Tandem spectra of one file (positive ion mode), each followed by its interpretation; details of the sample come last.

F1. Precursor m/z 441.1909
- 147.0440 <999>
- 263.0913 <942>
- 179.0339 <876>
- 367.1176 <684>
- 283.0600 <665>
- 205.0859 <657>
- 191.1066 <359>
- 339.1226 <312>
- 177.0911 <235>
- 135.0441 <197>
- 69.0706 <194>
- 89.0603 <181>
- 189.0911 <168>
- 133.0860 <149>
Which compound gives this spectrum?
Likely formula C25H28O7 ([M+H]+, ion C25H29O7+). Confidence 0.92. It comes off at 48.0 min.
Peak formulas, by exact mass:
- 69.0706 C5H9+
- 135.0441 C8H7O2+
- 147.0440 C9H7O2+
- 177.0911 C11H13O2+
- 179.0339 C9H7O4+
- 189.0911 C12H13O2+
- 191.1066 C12H15O2+
- 205.0859 C12H13O3+
- 263.0913 C14H15O5+ (loss of C11H14O2)
- 283.0600 C16H11O5+ (loss of C9H18O2)
- 339.1226 C20H19O5+ (loss of C5H10O2)
- 367.1176 C21H19O6+ (loss of C4H10O)

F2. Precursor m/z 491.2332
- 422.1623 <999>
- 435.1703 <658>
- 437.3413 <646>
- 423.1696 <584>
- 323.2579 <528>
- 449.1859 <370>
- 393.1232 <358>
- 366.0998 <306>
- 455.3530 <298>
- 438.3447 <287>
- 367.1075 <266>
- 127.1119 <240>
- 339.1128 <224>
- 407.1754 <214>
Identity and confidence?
Ion formula C32H31N2O3+; adduct and structure open. Likely class: Prenol lipids. Confidence 0.99. It comes off at 48.8 min.
Peak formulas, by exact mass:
- 127.1119 C8H15O+
- 339.1128 C22H15N2O2+ (loss of C10H16O)
- 366.0998 C23H14N2O3+•
- 367.1075 C23H15N2O3+ (loss of C9H16)
- 393.1232 C25H17N2O3+ (loss of C7H14)
- 407.1754 C27H23N2O2+ (loss of C5H8O)
- 422.1623 C27H22N2O3+•
- 423.1696 C27H23N2O3+ (loss of C5H8)
- 435.1703 C28H23N2O3+ (loss of C4H8)
- 449.1859 C29H25N2O3+ (loss of C3H6)

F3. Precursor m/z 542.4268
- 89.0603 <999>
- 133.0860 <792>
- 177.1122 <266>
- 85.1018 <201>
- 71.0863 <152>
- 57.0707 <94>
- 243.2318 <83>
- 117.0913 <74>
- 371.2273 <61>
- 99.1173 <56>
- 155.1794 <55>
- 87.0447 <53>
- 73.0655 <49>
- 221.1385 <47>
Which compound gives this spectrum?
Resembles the [M+NH4]+ spectrum of Polidocanol (CCCCCCCCCCCCOCCOCCOCCOCCOCCOCCOCCOCCOCCO, m/z 600.4681); the precursor differs by -C3H6O. So [M+NH4]+ of C27H56O9. It comes off at 49.3 min.
Peak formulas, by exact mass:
- 57.0707 C4H9+
- 71.0863 C5H11+
- 73.0655 C4H9O+
- 85.1018 C6H13+
- 87.0447 C4H7O2+
- 89.0603 C4H9O2+
- 99.1173 C7H15+
- 117.0913 C6H13O2+
- 133.0860 C6H13O3+
- 155.1794 C11H23+
- 177.1122 C8H17O4+
- 221.1385 C10H21O5+
- 243.2318 C15H31O2+
- 371.2273 C16H35O9+ (loss of C11H25N)

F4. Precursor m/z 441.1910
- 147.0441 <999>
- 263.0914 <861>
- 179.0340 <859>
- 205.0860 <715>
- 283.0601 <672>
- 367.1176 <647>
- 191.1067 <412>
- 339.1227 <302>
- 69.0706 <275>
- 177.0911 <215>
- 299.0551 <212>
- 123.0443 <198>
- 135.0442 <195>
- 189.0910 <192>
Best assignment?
Likely formula C25H28O7 ([M+H]+, ion C25H29O7+). Confidence 0.92. It comes off at 48.9 min.
Peak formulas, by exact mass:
- 69.0706 C5H9+
- 123.0443 C7H7O2+
- 135.0442 C8H7O2+
- 147.0441 C9H7O2+
- 177.0911 C11H13O2+
- 179.0340 C9H7O4+
- 189.0910 C12H13O2+
- 191.1067 C12H15O2+
- 205.0860 C12H13O3+
- 263.0914 C14H15O5+ (loss of C11H14O2)
- 283.0601 C16H11O5+ (loss of C9H18O2)
- 299.0551 C16H11O6+ (loss of C9H18O)
- 339.1227 C20H19O5+ (loss of C5H10O2)
- 367.1176 C21H19O6+ (loss of C4H10O)

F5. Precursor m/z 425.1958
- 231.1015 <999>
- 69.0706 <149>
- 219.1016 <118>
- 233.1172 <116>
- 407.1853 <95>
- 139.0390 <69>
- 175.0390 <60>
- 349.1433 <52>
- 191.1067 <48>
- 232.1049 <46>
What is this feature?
Ion formula C25H29O6+; adduct and structure open. Confidence 0.99. It comes off at 48.0 min.
Peak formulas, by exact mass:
- 69.0706 C5H9+
- 139.0390 C7H7O3+
- 175.0390 C10H7O3+
- 191.1067 C12H15O2+
- 219.1016 C13H15O3+
- 231.1015 C14H15O3+ (loss of C11H14O3)
- 233.1172 C14H17O3+ (loss of C11H12O3)
- 349.1433 C22H21O4+ (loss of C3H8O2)
- 407.1853 C25H27O5+ (loss of H2O)

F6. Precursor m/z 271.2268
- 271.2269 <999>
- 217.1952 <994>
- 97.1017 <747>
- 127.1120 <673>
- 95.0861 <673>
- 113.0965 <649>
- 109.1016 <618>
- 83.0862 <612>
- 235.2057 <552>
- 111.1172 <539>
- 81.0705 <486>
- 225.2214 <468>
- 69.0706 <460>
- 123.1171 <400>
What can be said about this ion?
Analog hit: 12-Hydroxy lauric acid | O=C(O)CCCCCCCCCCCO | [M+H]+ | delta +54.0470 | +C4H6. Likely C16H30O3, observed as [M+H]+. The formula is firmer than the structure. It comes off at 48.1 min.
Peak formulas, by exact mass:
- 69.0706 C5H9+
- 81.0705 C6H9+ (loss of C10H22O3)
- 83.0862 C6H11+ (loss of C10H20O3)
- 95.0861 C7H11+ (loss of C9H20O3)
- 97.1017 C7H13+ (loss of C9H18O3)
- 109.1016 C8H13+ (loss of C8H18O3)
- 111.1172 C8H15+ (loss of C8H16O3)
- 113.0965 C7H13O+ (loss of C9H18O2)
- 123.1171 C9H15+ (loss of C7H16O3)
- 127.1120 C8H15O+ (loss of C8H16O2)
- 217.1952 C16H25+ (loss of 3 H2O)
- 235.2057 C16H27O+ (loss of 2 H2O)
- 271.2269 C16H31O3+ (precursor)

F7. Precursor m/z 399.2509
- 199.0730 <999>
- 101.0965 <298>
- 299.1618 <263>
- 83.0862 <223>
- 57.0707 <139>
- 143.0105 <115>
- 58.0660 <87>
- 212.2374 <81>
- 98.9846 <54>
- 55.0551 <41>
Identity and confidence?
Level 2: Tri(butoxyethyl)phosphate | C18H39O7P | [M+H]+ | CCCCOCCOP(=O)(OCCOCCCC)OCCOCCCC Isomers are not excluded. It comes off at 48.6 min.
Peak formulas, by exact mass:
- 57.0707 C4H9+
- 83.0862 C6H11+
- 98.9846 H4O4P+
- 101.0965 C6H13O+
- 143.0105 C2H8O5P+
- 199.0730 C6H16O5P+
- 299.1618 C12H28O6P+ (loss of C6H12O)

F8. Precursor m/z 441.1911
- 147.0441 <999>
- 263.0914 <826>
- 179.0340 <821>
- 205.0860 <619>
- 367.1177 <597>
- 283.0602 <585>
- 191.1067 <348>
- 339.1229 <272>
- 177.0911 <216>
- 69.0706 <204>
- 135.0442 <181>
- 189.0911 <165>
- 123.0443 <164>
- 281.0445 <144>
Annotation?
Likely formula C25H28O7 ([M+H]+, ion C25H29O7+). Confidence 0.92. It comes off at 48.6 min.
Peak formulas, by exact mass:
- 69.0706 C5H9+
- 123.0443 C7H7O2+
- 135.0442 C8H7O2+
- 147.0441 C9H7O2+
- 177.0911 C11H13O2+
- 179.0340 C9H7O4+
- 189.0911 C12H13O2+
- 191.1067 C12H15O2+
- 205.0860 C12H13O3+
- 263.0914 C14H15O5+ (loss of C11H14O2)
- 281.0445 C16H9O5+ (loss of C9H20O2)
- 283.0602 C16H11O5+ (loss of C9H18O2)
- 339.1229 C20H19O5+ (loss of C5H10O2)
- 367.1177 C21H19O6+ (loss of C4H10O)

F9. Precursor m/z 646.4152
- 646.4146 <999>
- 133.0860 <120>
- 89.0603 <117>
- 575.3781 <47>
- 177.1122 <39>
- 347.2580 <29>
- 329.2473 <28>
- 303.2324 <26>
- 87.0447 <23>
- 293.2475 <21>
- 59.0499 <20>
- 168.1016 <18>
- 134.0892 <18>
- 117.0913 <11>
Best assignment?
Likely formula C32H57N5O7 ([M+Na]+, ion C32H57N5NaO7+). This ion alone may not settle the call. Confidence 0.93. It comes off at 48.5 min.
Peak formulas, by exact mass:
- 59.0499 C3H7O+
- 87.0447 C4H7O2+
- 117.0913 C6H13O2+
- 168.1016 C9H14NO2+
- 293.2475 C19H33O2+
- 303.2324 C20H31O2+
- 575.3781 C29H52N4NaO6+ (loss of C3H5NO)
- 646.4146 C32H57N5NaO7+ (precursor)

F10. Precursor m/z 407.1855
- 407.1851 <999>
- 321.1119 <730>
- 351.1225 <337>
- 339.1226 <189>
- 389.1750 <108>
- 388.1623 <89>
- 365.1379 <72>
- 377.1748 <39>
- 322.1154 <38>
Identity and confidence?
Ion formula C25H27O5+; adduct and structure open. Confidence 1.00. It comes off at 48.7 min.
Peak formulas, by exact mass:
- 321.1119 C20H17O4+ (loss of C5H10O)
- 339.1226 C20H19O5+ (loss of C5H8)
- 351.1225 C21H19O5+ (loss of C4H8)
- 365.1379 C22H21O5+ (loss of C3H6)
- 377.1748 C24H25O4+ (loss of CH2O)
- 389.1750 C25H25O4+ (loss of H2O)
- 407.1851 C25H27O5+ (precursor)

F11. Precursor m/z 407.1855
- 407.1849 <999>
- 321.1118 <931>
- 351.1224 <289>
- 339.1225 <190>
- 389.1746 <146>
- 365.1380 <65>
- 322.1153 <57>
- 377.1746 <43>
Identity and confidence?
Ion formula C25H27O5+; adduct and structure open. Confidence 1.00. It comes off at 49.0 min.
Peak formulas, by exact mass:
- 321.1118 C20H17O4+ (loss of C5H10O)
- 339.1225 C20H19O5+ (loss of C5H8)
- 351.1224 C21H19O5+ (loss of C4H8)
- 365.1380 C22H21O5+ (loss of C3H6)
- 377.1746 C24H25O4+ (loss of CH2O)
- 389.1746 C25H25O4+ (loss of H2O)
- 407.1849 C25H27O5+ (precursor)

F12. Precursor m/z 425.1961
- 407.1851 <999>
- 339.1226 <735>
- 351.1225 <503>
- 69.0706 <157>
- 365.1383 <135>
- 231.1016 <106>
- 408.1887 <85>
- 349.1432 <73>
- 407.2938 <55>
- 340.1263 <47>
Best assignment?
Ion formula C25H29O6+; adduct and structure open. Confidence 1.00. It comes off at 48.9 min.
Peak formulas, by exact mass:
- 69.0706 C5H9+
- 231.1016 C14H15O3+ (loss of C11H14O3)
- 339.1226 C20H19O5+ (loss of C5H10O)
- 349.1432 C22H21O4+ (loss of C3H8O2)
- 351.1225 C21H19O5+ (loss of C4H10O)
- 365.1383 C22H21O5+ (loss of C3H8O)
- 407.1851 C25H27O5+ (loss of H2O)

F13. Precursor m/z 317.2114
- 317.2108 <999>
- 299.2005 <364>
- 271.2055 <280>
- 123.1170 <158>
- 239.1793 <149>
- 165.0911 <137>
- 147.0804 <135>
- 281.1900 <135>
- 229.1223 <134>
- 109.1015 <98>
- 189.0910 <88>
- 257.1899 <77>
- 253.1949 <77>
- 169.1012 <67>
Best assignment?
Ion formula C20H29O3+; adduct and structure open. Confidence 0.99. It comes off at 49.1 min.
Peak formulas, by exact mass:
- 109.1015 C8H13+
- 123.1170 C9H15+ (loss of C11H14O3)
- 147.0804 C10H11O+ (loss of C10H18O2)
- 165.0911 C10H13O2+ (loss of C10H16O)
- 169.1012 C13H13+ (loss of C7H16O3)
- 189.0910 C12H13O2+ (loss of C8H16O)
- 229.1223 C15H17O2+ (loss of C5H12O)
- 239.1793 C18H23+ (loss of C2H6O3)
- 253.1949 C19H25+ (loss of CH2O2 + H2O)
- 257.1899 C18H25O+ (loss of C2H4O2)
- 271.2055 C19H27O+ (loss of CH2O2)
- 281.1900 C20H25O+ (loss of 2 H2O)
- 299.2005 C20H27O2+ (loss of H2O)
- 317.2108 C20H29O3+ (precursor)

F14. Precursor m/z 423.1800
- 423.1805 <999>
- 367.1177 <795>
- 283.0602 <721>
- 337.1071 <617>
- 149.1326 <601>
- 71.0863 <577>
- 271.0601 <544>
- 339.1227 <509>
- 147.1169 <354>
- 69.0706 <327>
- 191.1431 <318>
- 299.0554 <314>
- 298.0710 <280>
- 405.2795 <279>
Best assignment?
Likely formula C25H26O6 ([M+H]+, ion C25H27O6+). Confidence 0.92. It comes off at 48.1 min.
Peak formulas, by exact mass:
- 69.0706 C5H9+
- 71.0863 C5H11+
- 147.1169 C11H15+
- 149.1326 C11H17+
- 191.1431 C13H19O+
- 271.0601 C15H11O5+ (loss of C10H16O)
- 283.0602 C16H11O5+ (loss of C9H16O)
- 299.0554 C16H11O6+ (loss of C9H16)
- 337.1071 C20H17O5+ (loss of C5H10O)
- 339.1227 C20H19O5+ (loss of C5H8O)
- 367.1177 C21H19O6+ (loss of C4H8)
- 423.1805 C25H27O6+ (precursor)

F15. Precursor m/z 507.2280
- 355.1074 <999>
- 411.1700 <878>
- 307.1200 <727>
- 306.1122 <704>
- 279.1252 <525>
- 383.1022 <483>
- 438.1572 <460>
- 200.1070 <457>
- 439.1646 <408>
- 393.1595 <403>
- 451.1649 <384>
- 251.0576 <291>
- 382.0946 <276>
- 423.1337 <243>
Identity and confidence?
Likely formula C32H30N2O4 ([M+H]+, ion C32H31N2O4+). Confidence 0.98. It comes off at 48.9 min.
Peak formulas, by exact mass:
- 200.1070 C13H14NO+
- 251.0576 C15H9NO3+•
- 279.1252 C18H17NO2+•
- 306.1122 C19H16NO3+
- 307.1200 C19H17NO3+•
- 355.1074 C22H15N2O3+ (loss of C10H16O)
- 382.0946 C23H14N2O4+•
- 383.1022 C23H15N2O4+ (loss of C9H16)
- 393.1595 C26H21N2O2+ (loss of C6H10O2)
- 411.1700 C26H23N2O3+ (loss of C6H8O)
- 423.1337 C26H19N2O4+ (loss of C6H12)
- 438.1572 C27H22N2O4+•
- 439.1646 C27H23N2O4+ (loss of C5H8)
- 451.1649 C28H23N2O4+ (loss of C4H8)
Structure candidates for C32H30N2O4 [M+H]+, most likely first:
- Asterriquinone CT5, CC(C)=CCc1[nH]c2ccccc2c1C1=C(O)C(=O)C(c2c(CC=C(C)C)[nH]c3ccccc23)=C(O)C1=O 0.16
- CC(C)=CCc1ccc2c(C3=C(O)C(=O)C(c4c(CC=C(C)C)[nH]c5ccccc45)=C(O)C3=O)c[nH]c2c1 0.07
- Demethylasterriquinone B1, C=CC(C)(C)c1[nH]c2ccccc2c1C1=C(O)C(=O)C(c2c[nH]c3c(CC=C(C)C)cccc23)=C(O)C1=O 0.04
- something else 0.73

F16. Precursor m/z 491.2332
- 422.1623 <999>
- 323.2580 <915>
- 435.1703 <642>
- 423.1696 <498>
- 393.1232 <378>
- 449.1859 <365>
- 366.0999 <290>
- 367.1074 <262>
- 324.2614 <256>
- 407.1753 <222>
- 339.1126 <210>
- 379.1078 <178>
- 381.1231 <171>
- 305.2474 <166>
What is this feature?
Ion formula C32H31N2O3+; adduct and structure open. Confidence 0.99. It comes off at 49.3 min.
Peak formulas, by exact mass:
- 339.1126 C22H15N2O2+ (loss of C10H16O)
- 366.0999 C23H14N2O3+•
- 367.1074 C23H15N2O3+ (loss of C9H16)
- 379.1078 C24H15N2O3+ (loss of C8H16)
- 381.1231 C24H17N2O3+ (loss of C8H14)
- 393.1232 C25H17N2O3+ (loss of C7H14)
- 407.1753 C27H23N2O2+ (loss of C5H8O)
- 422.1623 C27H22N2O3+•
- 423.1696 C27H23N2O3+ (loss of C5H8)
- 435.1703 C28H23N2O3+ (loss of C4H8)
- 449.1859 C29H25N2O3+ (loss of C3H6)

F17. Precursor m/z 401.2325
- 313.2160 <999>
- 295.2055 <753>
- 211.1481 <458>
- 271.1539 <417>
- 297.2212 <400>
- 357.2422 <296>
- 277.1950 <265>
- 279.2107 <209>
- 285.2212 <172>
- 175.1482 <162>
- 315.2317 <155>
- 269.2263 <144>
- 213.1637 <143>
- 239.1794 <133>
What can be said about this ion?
Ion formula C24H33O5+; adduct and structure open. Likely class: Steroids and steroid derivatives. Confidence 1.00. It comes off at 48.0 min.
Peak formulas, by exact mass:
- 175.1482 C13H19+
- 211.1481 C16H19+ (loss of C8H14O5)
- 213.1637 C16H21+ (loss of C8H12O5)
- 239.1794 C18H23+ (loss of C6H10O5)
- 269.2263 C20H29+ (loss of C4H4O5)
- 271.1539 C14H23O5+ (loss of C10H10)
- 277.1950 C21H25+ (loss of C3H8O5)
- 279.2107 C21H27+ (loss of C3H6O5)
- 285.2212 C20H29O+ (loss of C4H4O4)
- 295.2055 C21H27O+ (loss of C3H6O4)
- 297.2212 C21H29O+ (loss of C3H4O4)
- 313.2160 C21H29O2+ (loss of C3H4O3)
- 315.2317 C21H31O2+ (loss of C3H2O3)
- 357.2422 C23H33O3+ (loss of CO2)

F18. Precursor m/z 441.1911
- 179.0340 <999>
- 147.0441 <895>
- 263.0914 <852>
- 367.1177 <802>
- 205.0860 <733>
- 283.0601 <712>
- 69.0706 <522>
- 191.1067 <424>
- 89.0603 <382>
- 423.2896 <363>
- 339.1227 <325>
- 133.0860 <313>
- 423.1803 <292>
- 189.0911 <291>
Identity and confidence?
Likely formula C25H28O7 ([M+H]+, ion C25H29O7+). Confidence 0.90. It comes off at 49.1 min.
Peak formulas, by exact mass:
- 69.0706 C5H9+
- 147.0441 C9H7O2+
- 179.0340 C9H7O4+
- 189.0911 C12H13O2+
- 191.1067 C12H15O2+
- 205.0860 C12H13O3+
- 263.0914 C14H15O5+ (loss of C11H14O2)
- 283.0601 C16H11O5+ (loss of C9H18O2)
- 339.1227 C20H19O5+ (loss of C5H10O2)
- 367.1177 C21H19O6+ (loss of C4H10O)
- 423.1803 C25H27O6+ (loss of H2O)

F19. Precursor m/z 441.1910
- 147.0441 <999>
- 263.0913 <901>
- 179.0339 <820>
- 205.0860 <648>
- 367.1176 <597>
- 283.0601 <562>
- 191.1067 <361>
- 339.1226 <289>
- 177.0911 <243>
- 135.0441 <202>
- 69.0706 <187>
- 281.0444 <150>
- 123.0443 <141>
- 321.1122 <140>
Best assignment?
Likely formula C25H28O7 ([M+H]+, ion C25H29O7+). Confidence 0.92. It comes off at 48.3 min.
Peak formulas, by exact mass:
- 69.0706 C5H9+
- 123.0443 C7H7O2+
- 135.0441 C8H7O2+
- 147.0441 C9H7O2+
- 177.0911 C11H13O2+
- 179.0339 C9H7O4+
- 191.1067 C12H15O2+
- 205.0860 C12H13O3+
- 263.0913 C14H15O5+ (loss of C11H14O2)
- 281.0444 C16H9O5+ (loss of C9H20O2)
- 283.0601 C16H11O5+ (loss of C9H18O2)
- 321.1122 C20H17O4+ (loss of C5H12O3)
- 339.1226 C20H19O5+ (loss of C5H10O2)
- 367.1176 C21H19O6+ (loss of C4H10O)

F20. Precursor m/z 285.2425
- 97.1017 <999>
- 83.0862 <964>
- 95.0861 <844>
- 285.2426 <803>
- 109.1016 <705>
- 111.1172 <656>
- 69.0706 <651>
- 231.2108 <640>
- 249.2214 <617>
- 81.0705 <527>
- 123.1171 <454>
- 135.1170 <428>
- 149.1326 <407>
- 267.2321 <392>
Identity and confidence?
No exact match. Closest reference: 12-Hydroxy lauric acid, O=C(O)CCCCCCCCCCCO ([M+H]+ 217.1798), shifted by +68.0626 (+C5H8). Likely C17H32O3, observed as [M+H]+. The scaffold is a hypothesis. It comes off at 49.2 min.
Peak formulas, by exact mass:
- 69.0706 C5H9+
- 81.0705 C6H9+
- 83.0862 C6H11+
- 95.0861 C7H11+ (loss of C10H22O3)
- 97.1017 C7H13+ (loss of C10H20O3)
- 109.1016 C8H13+ (loss of C9H20O3)
- 111.1172 C8H15+ (loss of C9H18O3)
- 123.1171 C9H15+ (loss of C8H18O3)
- 135.1170 C10H15+ (loss of C7H18O3)
- 149.1326 C11H17+ (loss of C6H16O3)
- 231.2108 C17H27+ (loss of 3 H2O)
- 249.2214 C17H29O+ (loss of 2 H2O)
- 267.2321 C17H31O2+ (loss of H2O)
- 285.2426 C17H33O3+ (precursor)

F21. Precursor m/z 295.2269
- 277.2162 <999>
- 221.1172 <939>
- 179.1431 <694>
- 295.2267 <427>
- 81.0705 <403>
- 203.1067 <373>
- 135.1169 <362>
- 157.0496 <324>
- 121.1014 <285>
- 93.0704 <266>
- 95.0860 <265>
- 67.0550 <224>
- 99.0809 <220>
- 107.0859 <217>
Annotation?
Ion formula C18H31O3+; adduct and structure open. Confidence 1.00. It comes off at 47.9 min.
Peak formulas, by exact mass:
- 67.0550 C5H7+
- 81.0705 C6H9+
- 93.0704 C7H9+
- 95.0860 C7H11+
- 99.0809 C6H11O+ (loss of C12H20O2)
- 107.0859 C8H11+ (loss of C10H20O3)
- 121.1014 C9H13+ (loss of C9H18O3)
- 135.1169 C10H15+ (loss of C8H16O3)
- 179.1431 C12H19O+ (loss of C6H12O2)
- 277.2162 C18H29O2+ (loss of H2O)
- 295.2267 C18H31O3+ (precursor)

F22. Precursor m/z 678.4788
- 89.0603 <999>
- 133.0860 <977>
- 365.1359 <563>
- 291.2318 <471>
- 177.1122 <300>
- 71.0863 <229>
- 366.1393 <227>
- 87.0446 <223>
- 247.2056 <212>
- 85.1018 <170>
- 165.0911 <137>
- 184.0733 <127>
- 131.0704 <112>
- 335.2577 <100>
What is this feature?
Ion formula C35H68NO11+; adduct and structure open. Confidence 0.99. It comes off at 49.3 min.
Peak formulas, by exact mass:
- 71.0863 C5H11+
- 85.1018 C6H13+
- 87.0446 C4H7O2+
- 89.0603 C4H9O2+
- 131.0704 C6H11O3+
- 133.0860 C6H13O3+
- 165.0911 C10H13O2+
- 177.1122 C8H17O4+
- 184.0733 C9H12O4+•
- 247.2056 C17H27O+
- 291.2318 C19H31O2+
- 335.2577 C21H35O3+

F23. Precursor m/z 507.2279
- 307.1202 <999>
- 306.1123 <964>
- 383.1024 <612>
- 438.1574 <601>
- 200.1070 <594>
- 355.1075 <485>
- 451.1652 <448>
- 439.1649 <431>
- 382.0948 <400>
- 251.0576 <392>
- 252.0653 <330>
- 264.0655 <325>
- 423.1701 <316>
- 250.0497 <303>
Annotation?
Likely formula C32H30N2O4 ([M+H]+, ion C32H31N2O4+). Confidence 0.99. It comes off at 48.4 min.
Peak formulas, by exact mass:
- 200.1070 C13H14NO+
- 250.0497 C15H8NO3+
- 251.0576 C15H9NO3+•
- 252.0653 C15H10NO3+
- 264.0655 C16H10NO3+
- 306.1123 C19H16NO3+
- 307.1202 C19H17NO3+•
- 355.1075 C22H15N2O3+ (loss of C10H16O)
- 382.0948 C23H14N2O4+•
- 383.1024 C23H15N2O4+ (loss of C9H16)
- 423.1701 C27H23N2O3+ (loss of C5H8O)
- 438.1574 C27H22N2O4+•
- 439.1649 C27H23N2O4+ (loss of C5H8)
- 451.1652 C28H23N2O4+ (loss of C4H8)
Structure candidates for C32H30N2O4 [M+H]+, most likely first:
- Asterriquinone CT5, CC(C)=CCc1[nH]c2ccccc2c1C1=C(O)C(=O)C(c2c(CC=C(C)C)[nH]c3ccccc23)=C(O)C1=O 0.16
- CC(C)=CCc1ccc2c(C3=C(O)C(=O)C(c4c(CC=C(C)C)[nH]c5ccccc45)=C(O)C3=O)c[nH]c2c1 0.07
- Demethylasterriquinone B1, C=CC(C)(C)c1[nH]c2ccccc2c1C1=C(O)C(=O)C(c2c[nH]c3c(CC=C(C)C)cccc23)=C(O)C1=O 0.04
- something else 0.73

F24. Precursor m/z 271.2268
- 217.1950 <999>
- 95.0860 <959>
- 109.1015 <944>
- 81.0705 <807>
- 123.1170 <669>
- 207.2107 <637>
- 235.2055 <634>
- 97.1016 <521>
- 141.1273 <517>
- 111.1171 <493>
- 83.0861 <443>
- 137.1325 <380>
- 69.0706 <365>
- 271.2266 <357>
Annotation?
Level 3: related to the [M+H-H2O]+ ion of 8-hydroxy-8-(3-octyloxiran-2-yl)octanoic acid, CCCCCCCCC1OC1C(O)CCCCCCC(=O)O, with -C2H2 (-26.0157 Da). Ion formula C16H31O3+. The formula is firmer than the structure. It comes off at 48.7 min.
Peak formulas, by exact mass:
- 69.0706 C5H9+
- 81.0705 C6H9+ (loss of C10H22O3)
- 83.0861 C6H11+ (loss of C10H20O3)
- 95.0860 C7H11+ (loss of C9H20O3)
- 97.1016 C7H13+ (loss of C9H18O3)
- 109.1015 C8H13+ (loss of C8H18O3)
- 111.1171 C8H15+ (loss of C8H16O3)
- 123.1170 C9H15+ (loss of C7H16O3)
- 137.1325 C10H17+ (loss of C6H14O3)
- 141.1273 C9H17O+ (loss of C7H14O2)
- 207.2107 C15H27+ (loss of CH2O2 + H2O)
- 217.1950 C16H25+ (loss of 3 H2O)
- 235.2055 C16H27O+ (loss of 2 H2O)
- 271.2266 C16H31O3+ (precursor)

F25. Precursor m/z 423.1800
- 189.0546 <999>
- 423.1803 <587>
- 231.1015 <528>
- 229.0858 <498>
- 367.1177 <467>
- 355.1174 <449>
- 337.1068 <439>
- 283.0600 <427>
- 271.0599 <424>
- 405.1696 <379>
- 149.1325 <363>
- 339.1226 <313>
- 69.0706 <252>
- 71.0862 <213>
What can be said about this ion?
Likely formula C25H26O6 ([M+H]+, ion C25H27O6+). Confidence 0.91. It comes off at 48.4 min.
Peak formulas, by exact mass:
- 69.0706 C5H9+
- 71.0862 C5H11+
- 149.1325 C11H17+
- 189.0546 C11H9O3+
- 229.0858 C14H13O3+ (loss of C11H14O3)
- 231.1015 C14H15O3+ (loss of C11H12O3)
- 271.0599 C15H11O5+ (loss of C10H16O)
- 283.0600 C16H11O5+ (loss of C9H16O)
- 337.1068 C20H17O5+ (loss of C5H10O)
- 339.1226 C20H19O5+ (loss of C5H8O)
- 355.1174 C20H19O6+ (loss of C5H8)
- 367.1177 C21H19O6+ (loss of C4H8)
- 405.1696 C25H25O5+ (loss of H2O)
- 423.1803 C25H27O6+ (precursor)

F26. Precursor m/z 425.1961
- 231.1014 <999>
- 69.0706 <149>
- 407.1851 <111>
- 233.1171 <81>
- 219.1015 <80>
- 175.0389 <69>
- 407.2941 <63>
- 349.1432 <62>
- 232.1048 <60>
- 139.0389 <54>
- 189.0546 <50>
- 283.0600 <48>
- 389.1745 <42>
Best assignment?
Ion formula C25H29O6+; adduct and structure open. Confidence 0.99. It comes off at 48.3 min.
Peak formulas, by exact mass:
- 69.0706 C5H9+
- 139.0389 C7H7O3+
- 175.0389 C10H7O3+
- 189.0546 C11H9O3+
- 219.1015 C13H15O3+
- 231.1014 C14H15O3+ (loss of C11H14O3)
- 233.1171 C14H17O3+ (loss of C11H12O3)
- 283.0600 C16H11O5+ (loss of C9H18O)
- 349.1432 C22H21O4+ (loss of C3H8O2)
- 389.1745 C25H25O4+ (loss of 2 H2O)
- 407.1851 C25H27O5+ (loss of H2O)

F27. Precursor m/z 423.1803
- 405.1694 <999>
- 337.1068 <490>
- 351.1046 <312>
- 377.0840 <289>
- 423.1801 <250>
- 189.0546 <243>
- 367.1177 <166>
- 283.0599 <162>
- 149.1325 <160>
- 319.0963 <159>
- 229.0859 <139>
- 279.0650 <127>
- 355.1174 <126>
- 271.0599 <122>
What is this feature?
Likely formula C25H26O6 ([M+H]+, ion C25H27O6+). Confidence 0.96. It comes off at 48.6 min.
Peak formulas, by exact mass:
- 149.1325 C11H17+
- 189.0546 C11H9O3+
- 229.0859 C14H13O3+ (loss of C11H14O3)
- 271.0599 C15H11O5+ (loss of C10H16O)
- 279.0650 C17H11O4+ (loss of C8H16O2)
- 283.0599 C16H11O5+ (loss of C9H16O)
- 319.0963 C20H15O4+ (loss of C5H12O2)
- 337.1068 C20H17O5+ (loss of C5H10O)
- 355.1174 C20H19O6+ (loss of C5H8)
- 367.1177 C21H19O6+ (loss of C4H8)
- 405.1694 C25H25O5+ (loss of H2O)
- 423.1801 C25H27O6+ (precursor)

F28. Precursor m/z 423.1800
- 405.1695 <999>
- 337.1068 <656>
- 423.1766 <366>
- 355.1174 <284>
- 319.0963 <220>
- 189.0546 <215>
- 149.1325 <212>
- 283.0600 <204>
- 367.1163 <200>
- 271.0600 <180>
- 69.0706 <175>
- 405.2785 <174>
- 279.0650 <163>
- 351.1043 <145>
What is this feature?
Likely formula C25H26O6 ([M+H]+, ion C25H27O6+). Confidence 0.95. It comes off at 48.9 min.
Peak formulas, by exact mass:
- 69.0706 C5H9+
- 149.1325 C11H17+
- 189.0546 C11H9O3+
- 271.0600 C15H11O5+ (loss of C10H16O)
- 279.0650 C17H11O4+ (loss of C8H16O2)
- 283.0600 C16H11O5+ (loss of C9H16O)
- 319.0963 C20H15O4+ (loss of C5H12O2)
- 337.1068 C20H17O5+ (loss of C5H10O)
- 355.1174 C20H19O6+ (loss of C5H8)
- 405.1695 C25H25O5+ (loss of H2O)
- 423.1766 C25H27O6+ (precursor)

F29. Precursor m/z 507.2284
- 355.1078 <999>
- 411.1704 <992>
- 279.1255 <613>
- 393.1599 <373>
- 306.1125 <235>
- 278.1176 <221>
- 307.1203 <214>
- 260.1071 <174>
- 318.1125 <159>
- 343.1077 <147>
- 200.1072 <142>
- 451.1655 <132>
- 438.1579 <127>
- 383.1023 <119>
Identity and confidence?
Likely formula C32H30N2O4 ([M+H]+, ion C32H31N2O4+). Confidence 0.99. It comes off at 49.2 min.
Peak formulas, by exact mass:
- 200.1072 C13H14NO+
- 260.1071 C18H14NO+
- 278.1176 C18H16NO2+
- 279.1255 C18H17NO2+•
- 306.1125 C19H16NO3+
- 307.1203 C19H17NO3+•
- 318.1125 C20H16NO3+ (loss of C12H15NO)
- 343.1077 C21H15N2O3+ (loss of C11H16O)
- 355.1078 C22H15N2O3+ (loss of C10H16O)
- 383.1023 C23H15N2O4+ (loss of C9H16)
- 393.1599 C26H21N2O2+ (loss of C6H10O2)
- 411.1704 C26H23N2O3+ (loss of C6H8O)
- 438.1579 C27H22N2O4+•
- 451.1655 C28H23N2O4+ (loss of C4H8)

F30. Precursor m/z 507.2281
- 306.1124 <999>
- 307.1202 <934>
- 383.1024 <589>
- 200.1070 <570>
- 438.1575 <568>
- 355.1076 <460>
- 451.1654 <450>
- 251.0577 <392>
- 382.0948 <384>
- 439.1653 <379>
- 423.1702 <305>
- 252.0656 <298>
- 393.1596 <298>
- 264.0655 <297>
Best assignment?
Likely formula C32H30N2O4 ([M+H]+, ion C32H31N2O4+). Confidence 0.99. It comes off at 48.7 min.
Peak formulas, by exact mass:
- 200.1070 C13H14NO+
- 251.0577 C15H9NO3+•
- 252.0656 C15H10NO3+
- 264.0655 C16H10NO3+
- 306.1124 C19H16NO3+
- 307.1202 C19H17NO3+•
- 355.1076 C22H15N2O3+ (loss of C10H16O)
- 382.0948 C23H14N2O4+•
- 383.1024 C23H15N2O4+ (loss of C9H16)
- 393.1596 C26H21N2O2+ (loss of C6H10O2)
- 423.1702 C27H23N2O3+ (loss of C5H8O)
- 438.1575 C27H22N2O4+•
- 439.1653 C27H23N2O4+ (loss of C5H8)
- 451.1654 C28H23N2O4+ (loss of C4H8)
Structure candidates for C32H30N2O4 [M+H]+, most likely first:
- Asterriquinone CT5, CC(C)=CCc1[nH]c2ccccc2c1C1=C(O)C(=O)C(c2c(CC=C(C)C)[nH]c3ccccc23)=C(O)C1=O 0.16
- CC(C)=CCc1ccc2c(C3=C(O)C(=O)C(c4c(CC=C(C)C)[nH]c5ccccc45)=C(O)C3=O)c[nH]c2c1 0.07
- Demethylasterriquinone B1, C=CC(C)(C)c1[nH]c2ccccc2c1C1=C(O)C(=O)C(c2c[nH]c3c(CC=C(C)C)cccc23)=C(O)C1=O 0.04
- something else 0.73

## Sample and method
Organism or sample type: Aspergillus nidulans
MS platform: Q Exactive
Preparation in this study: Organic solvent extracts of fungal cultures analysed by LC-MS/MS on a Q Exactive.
Study design: Aspergillus nidulans wild type is compared with a strain in which the histone deacetylase RpdA is knocked down, to see how HDAC loss changes the secondary metabolome. Three biological replicates of each strain were extracted with organic solvent.
Extract: organic solvent extract
Genotype: wild type
Strain: FGSC A4
Study: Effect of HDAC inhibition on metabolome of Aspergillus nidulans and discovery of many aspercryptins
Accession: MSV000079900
